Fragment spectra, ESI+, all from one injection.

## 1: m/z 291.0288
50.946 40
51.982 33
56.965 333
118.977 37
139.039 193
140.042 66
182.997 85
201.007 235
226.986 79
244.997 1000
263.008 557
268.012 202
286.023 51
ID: Unassigned. Elutes at 526 s.

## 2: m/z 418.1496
139.039 152 [C7H7O3+]
141.074 30
149.060 142
163.039 36 [C9H7O3+]
177.055 691 [C10H9O3+]
205.049 44
250.107 542 [C13H16NO4+]
262.108 40
400.140 143
418.150 1000 [C21H24NO8+ precursor]
ID: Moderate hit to N-ethyl-2-pyrrolidinone substituted flavan-3-ols (three hydroxy groups on B-ring), CCN1C(=O)CCC1c1c(O)cc(O)c2c1OC(c1cc(O)c(O)c(O)c1)C(O)C2; C21H23NO8 as [M+H]+. The formula is firmer than the structure. Belongs to Phenylpropanoids and polyketides / Flavonoids. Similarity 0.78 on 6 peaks. Elutes at 538 s.

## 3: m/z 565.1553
71.096 35
119.049 39 [C8H7O+]
121.029 131 [C7H5O2+]
195.029 38 [C9H7O5+]
295.060 194 [C17H11O5+]
307.060 69 [C18H11O5+]
308.066 44
321.075 145
325.071 46 [C18H13O6+]
337.073 36
345.078 41
352.722 39
363.087 53
379.085 53
391.084 38
409.092 256
427.103 458 [C22H19O9+]
457.103 38
481.114 193 [C25H21O10+]
499.124 172 [C25H23O11+]
511.125 382 [C26H23O11+]
529.135 235 [C26H25O12+]
547.148 292
565.156 1000 [C26H29O14+ precursor]
ID: Isoschaftoside, O=c1cc(-c2ccc(O)cc2)oc2c(C3OC(CO)C(O)C(O)C3O)c(O)c(C3OCC(O)C(O)C3O)c(O)c12 or a close isomer (C26H28O14, [M+H]+). Class: Flavonoids. Elutes at 576 s.
Chance of each structure for C26H28O14 [M+H]+: 0.30 Schaftoside, O=c1cc(-c2ccc(O)cc2)oc2c(C3OCC(O)C(O)C3O)c(O)c(C3OC(CO)C(O)C(O)C3O)c(O)c12; 0.30 Isoschaftoside, O=c1cc(-c2ccc(O)cc2)oc2c(C3OC(CO)C(O)C(O)C3O)c(O)c(C3OCC(O)C(O)C3O)c(O)c12; 0.04 O=c1cc(-c2ccc(O)cc2)oc2c(C3OC(CO)C(O)C(O)C3O)c(O)c(C3OC(CO)C(O)C3O)c(O)c12; 0.03 Apigenin 6-C-glucoside 8-C-arabinoside, O=c1cc(-c2ccc(O)cc2)oc2c(C3OC(CO)C(O)C3O)c(O)c(C3OC(CO)C(O)C(O)C3O)c(O)c12; 0.33 something else

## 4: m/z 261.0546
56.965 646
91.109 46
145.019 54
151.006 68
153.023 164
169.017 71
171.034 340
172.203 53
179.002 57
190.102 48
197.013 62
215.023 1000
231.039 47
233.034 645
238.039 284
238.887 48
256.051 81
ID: Unassigned. Elutes at 617 s.

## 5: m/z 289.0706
65.039 27
90.977 25
139.039 1000 [C7H7O3+]
151.039 66 [C8H7O3+]
163.039 69 [C9H7O3+]
167.034 102 [C8H7O4+]
205.050 26
220.934 57
289.071 270 [C15H13O6+ precursor]
ID: Composition C15H13O6+; not identified further. Class: Flavonoids. Elutes at 656 s.
Chance of each structure: 0.30 Epigallocatechin, Oc1cc(O)c2c(c1)OC(c1cc(O)c(O)c(O)c1)C(O)C2 as [M+H-H2O]+; 0.10 O=C1C=CC(C2Oc3cc(O)cc(O)c3CC2O)=CC1=O as [M+H]+; 0.60 something else

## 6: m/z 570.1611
55.012 26
139.039 46 [C7H7O3+]
144.039 28
149.060 36 [C9H9O2+]
152.000 32
163.039 40 [C9H7O3+]
175.040 33 [C10H7O3+]
177.055 506 [C10H9O3+]
200.819 30
205.050 37 [C11H9O4+]
249.774 29
250.107 535 [C13H16NO4+]
262.107 302 [C14H16NO4+]
400.139 116 [C21H22NO7+]
533.781 35
570.161 1000 [C28H28NO12+ precursor]
ID: Purines V-VIII gallate, CCN1C(=O)CCC1c1c(O)cc(O)c2c1OC(c1cc(O)c(O)c(O)c1)C(OC(=O)c1cc(O)c(O)c(O)c1)C2 or a close isomer (C28H27NO12, [M+H]+). Class: Flavonoids. Elutes at 663 s.
Chance of each structure for C28H27NO12 [M+H]+: 0.19 Purines V-VIII gallate, CCN1C(=O)CCC1c1c(O)cc(O)c2c1OC(c1cc(O)c(O)c(O)c1)C(OC(=O)c1cc(O)c(O)c(O)c1)C2; 0.81 something else

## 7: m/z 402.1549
66.882 30
123.044 212 [C7H7O2+]
135.043 32
149.060 69
177.055 950 [C10H9O3+]
205.049 58 [C11H9O4+]
250.107 963 [C13H16NO4+]
254.287 31
262.107 36 [C14H16NO4+]
302.753 33
384.145 211 [C21H22NO6+]
387.406 32
402.156 1000 [C21H24NO7+ precursor]
ID: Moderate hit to Puerins I-IV, C1(O)Cc2c(O)cc(O)c(C3CCC(=O)N3CC)c2OC1c1ccc(O)c(O)c1; C21H23NO7 as [M+H]+. The formula is firmer than the structure. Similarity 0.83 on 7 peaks. Elutes at 665 s.

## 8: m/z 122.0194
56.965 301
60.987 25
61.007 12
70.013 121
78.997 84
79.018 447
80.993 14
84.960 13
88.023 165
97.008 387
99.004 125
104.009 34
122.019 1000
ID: Not annotated. Elutes at 693 s.

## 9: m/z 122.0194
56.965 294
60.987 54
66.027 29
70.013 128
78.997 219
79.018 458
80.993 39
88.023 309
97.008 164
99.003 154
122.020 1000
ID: Not annotated. Elutes at 703 s.

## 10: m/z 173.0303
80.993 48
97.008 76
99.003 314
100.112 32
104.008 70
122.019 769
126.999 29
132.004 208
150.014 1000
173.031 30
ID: No confident match or formula. Elutes at 706 s.

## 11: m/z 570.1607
105.966 26
110.880 33
129.887 31
135.044 36
139.039 461 [C7H7O3+]
143.034 29
149.061 38 [C9H9O2+]
151.039 44 [C8H7O3+]
153.018 49 [C7H5O4+]
161.060 197 [C10H9O2+]
163.039 121 [C9H7O3+]
175.039 39 [C10H7O3+]
176.061 35
177.054 249 [C10H9O3+]
189.055 186 [C11H9O3+]
238.108 69 [C12H16NO4+]
250.107 201 [C13H16NO4+]
262.108 738 [C14H16NO4+]
327.085 61
355.082 177 [C19H15O7+]
400.139 615 [C21H22NO7+]
410.472 30
479.054 37
570.160 1000 [C28H28NO12+ precursor]
ID: C28H27NO12, [M+H]+: Purines V-VIII gallate or an isomer (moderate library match). CCN1C(=O)CCC1c1c(O)cc(O)c2c1OC(c1cc(O)c(O)c(O)c1)C(OC(=O)c1cc(O)c(O)c(O)c1)C2. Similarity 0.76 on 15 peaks. Elutes at 743 s.

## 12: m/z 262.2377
57.070 41 [C4H9+]
58.066 12 [C3H8N+]
70.065 120 [C4H8N+]
71.086 14 [C5H11+]
88.076 123 [C4H10NO+]
102.091 55 [C5H12NO+]
127.827 8
200.201 92 [C12H26NO+]
262.238 1000 [C14H32NO3+ precursor]
ID: Composition C14H32NO3+; not identified further. Class: Organonitrogen compounds. Elutes at 898 s.

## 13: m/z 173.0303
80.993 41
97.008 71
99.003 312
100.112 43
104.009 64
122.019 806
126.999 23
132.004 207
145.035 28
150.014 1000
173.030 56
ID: No annotation. Elutes at 915 s.

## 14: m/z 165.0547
91.054 239 [C7H7+]
101.026 40
119.049 447 [C8H7O+]
142.026 79
147.044 1000 [C9H7O2+]
165.054 22 [C9H9O3+ precursor]
ID: Composition C9H9O3+; not identified further. Class: Cinnamic acids and derivatives. Elutes at 926 s.

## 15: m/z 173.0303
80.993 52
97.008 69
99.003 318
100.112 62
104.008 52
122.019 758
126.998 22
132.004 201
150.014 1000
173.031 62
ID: Not annotated. Elutes at 948 s.

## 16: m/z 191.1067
79.054 20
91.054 330 [C7H7+]
93.070 19
103.055 21
105.070 377 [C8H9+]
115.054 68 [C9H7+]
117.070 325 [C9H9+]
119.086 904 [C9H11+]
128.062 33
129.070 66 [C10H9+]
130.078 174 [C10H10+•]
131.086 79 [C10H11+]
145.064 24
145.102 235 [C11H13+]
147.117 111 [C11H15+]
173.096 664 [C12H13O+]
191.107 1000 [C12H15O2+ precursor]
ID: Ion C12H15O2+, likely [M+H]+ of C12H14O2; structure open. Elutes at 977 s.

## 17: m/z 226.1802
67.055 68 [C5H7+]
69.070 63 [C5H9+]
81.070 71 [C6H9+]
83.086 69 [C6H11+]
123.860 68
163.148 115 [C12H19+]
180.175 127 [C12H22N+]
226.180 1000 [C13H24NO2+ precursor]
ID: Ion C13H24NO2+, likely [M+H]+ of C13H23NO2; structure open. Class: Carboxylic acids and derivatives. Elutes at 977 s.
Chance of each structure for C13H23NO2 [M+H]+: 0.16 1-amino-4-cyclohexylcyclohexane-1-carboxylic acid, NC1(C(=O)O)CCC(C2CCCCC2)CC1; 0.09 4-amino-1-cyclohexylcyclohexane-1-carboxylic acid, NC1CCC(C(=O)O)(C2CCCCC2)CC1; 0.09 NC(CC1CCCC2CCCCC21)C(=O)O; 0.66 something else

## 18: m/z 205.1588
63.956 59
74.008 65
130.079 98
131.086 534 [C10H11+]
143.086 337 [C11H11+]
159.117 1000 [C12H15+]
187.149 545 [C14H19+]
205.159 246 [C14H21O+ precursor]
ID: Composition C14H21O+; not identified further. Elutes at 987 s.

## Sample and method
Source: Camellia sinensis
Instrument: Thermo Q-Exactive Focus
Study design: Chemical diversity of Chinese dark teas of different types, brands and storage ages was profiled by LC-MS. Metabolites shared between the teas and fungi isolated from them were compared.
Factory: Guangxi Zhuang Autonomous Region Wu Zhou Tea Factory
Material: dark tea leaves
Treatment: Liubao tea
Time: 4 years storage
Title: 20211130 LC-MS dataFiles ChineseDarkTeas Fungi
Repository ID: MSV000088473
